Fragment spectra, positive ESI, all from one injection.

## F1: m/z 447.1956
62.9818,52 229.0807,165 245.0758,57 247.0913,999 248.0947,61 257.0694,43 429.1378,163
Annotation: Not annotated. It comes off at 1.7 min.

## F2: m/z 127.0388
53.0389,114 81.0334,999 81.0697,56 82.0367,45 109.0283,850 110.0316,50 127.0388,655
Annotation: Ion formula C6H7O3+; adduct and structure open. It comes off at 1.7 min.
Assigned peaks: 53.0389 C4H5+; 81.0334 C5H5O+; 109.0283 C6H5O2+; 127.0388 precursor

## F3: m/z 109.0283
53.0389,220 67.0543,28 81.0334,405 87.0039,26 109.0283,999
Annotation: Ion formula C6H5O2+; adduct and structure open. It comes off at 1.6 min.
Ranked candidates: 1,4-benzoquinone, O=C1C=CC(=O)C=C1 as [M+H]+: 0.27; 5-Hydroxymethyl-2-furancarboxaldehyde, O=Cc1ccc(CO)o1 as [M+H-H2O]+: 0.10; 1,2-Benzoquinone, O=C1C=CC=CC1=O as [M+H]+: 0.06; something else: 0.57
Assigned peaks: 53.0389 C4H5+; 81.0334 C5H5O+; 109.0283 precursor

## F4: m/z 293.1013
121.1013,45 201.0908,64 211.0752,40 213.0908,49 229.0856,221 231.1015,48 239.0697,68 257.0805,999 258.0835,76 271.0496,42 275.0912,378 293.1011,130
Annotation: C15H16O6, [M+H]+: Altenuene or an isomer (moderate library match). c1c(OC)cc2c(c1O)C(=O)OC1(C)CC(O)C(O)C=C21. It comes off at 1.8 min.
Assigned peaks: 213.0908 C14H13O2+; 229.0856 C14H13O3+; 231.1015 C14H15O3+; 239.0697 C15H11O3+; 257.0805 C15H13O4+; 275.0912 C15H15O5+; 293.1011 precursor

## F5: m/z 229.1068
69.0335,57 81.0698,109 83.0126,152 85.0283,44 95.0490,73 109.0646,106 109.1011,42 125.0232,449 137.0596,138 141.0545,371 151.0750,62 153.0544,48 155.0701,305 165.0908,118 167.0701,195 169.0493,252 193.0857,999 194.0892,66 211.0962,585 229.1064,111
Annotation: Ion formula C11H17O5+; adduct and structure open. Class: Pyrans. It comes off at 1.7 min.
Assigned peaks: 69.0335 C4H5O+; 81.0698 C6H9+; 83.0126 C4H3O2+; 85.0283 C4H5O2+; 95.0490 C6H7O+; 109.0646 C7H9O+; 109.1011 C8H13+; 125.0232 C6H5O3+; 137.0596 C8H9O2+; 141.0545 C7H9O3+; 151.0750 C9H11O2+; 153.0544 C8H9O3+; 155.0701 C8H11O3+; 165.0908 C10H13O2+; 167.0701 C9H11O3+; 169.0493 C8H9O4+; 193.0857 C11H13O3+; 211.0962 C11H15O4+; 229.1064 precursor

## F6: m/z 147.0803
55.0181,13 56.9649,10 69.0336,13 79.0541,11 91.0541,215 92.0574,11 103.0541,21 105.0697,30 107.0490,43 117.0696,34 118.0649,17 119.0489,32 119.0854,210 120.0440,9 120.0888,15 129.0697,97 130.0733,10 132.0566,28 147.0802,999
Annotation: Ion formula C10H11O+; adduct and structure open. It comes off at 1.7 min.
Assigned peaks: 55.0181 C3H3O+; 69.0336 C4H5O+; 79.0541 C6H7+; 91.0541 C7H7+; 103.0541 C8H7+; 105.0697 C8H9+; 107.0490 C7H7O+; 117.0696 C9H9+; 119.0489 C8H7O+; 119.0854 C9H11+; 129.0697 C10H9+; 132.0566 C9H8O+•; 147.0802 precursor

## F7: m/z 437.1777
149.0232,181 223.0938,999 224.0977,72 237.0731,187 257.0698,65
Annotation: Unassigned. It comes off at 1.7 min.

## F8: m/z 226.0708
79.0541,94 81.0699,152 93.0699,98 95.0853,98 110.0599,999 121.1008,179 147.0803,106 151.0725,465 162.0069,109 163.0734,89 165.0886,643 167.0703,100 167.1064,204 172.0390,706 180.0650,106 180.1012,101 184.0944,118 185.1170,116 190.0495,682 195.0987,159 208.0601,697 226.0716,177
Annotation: C10H12NO5+; most likely C10H11NO5 as [M+H]+. No structure assigned. It comes off at 1.8 min.
Ranked candidates for C10H11NO5 [M+H]+: O=C(O)CC(O)C(=O)Nc1ccccc1O (in silico): 0.07; O=C(CC(O)C(=O)O)Nc1ccccc1O (in silico): 0.03; something else: 0.90
Assigned peaks: 79.0541 C6H7+; 81.0699 C6H9+; 93.0699 C7H9+; 95.0853 C7H11+; 110.0599 C6H8NO+; 167.0703 C9H11O3+; 172.0390 C10H6NO2+; 180.0650 C9H10NO3+; 190.0495 C10H8NO3+; 208.0601 C10H10NO4+; 226.0716 precursor

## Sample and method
Organism or sample type: Alternaria
MS platform: Q Exactive
Study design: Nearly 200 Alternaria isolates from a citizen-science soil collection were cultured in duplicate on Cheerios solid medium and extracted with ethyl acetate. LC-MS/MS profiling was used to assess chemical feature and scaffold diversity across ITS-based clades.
Material: fungal culture extract
Method: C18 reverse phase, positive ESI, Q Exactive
Time: 3 weeks
Extract: ethyl acetate
Project: Chemical and Genetic Fungal Diversity
Repository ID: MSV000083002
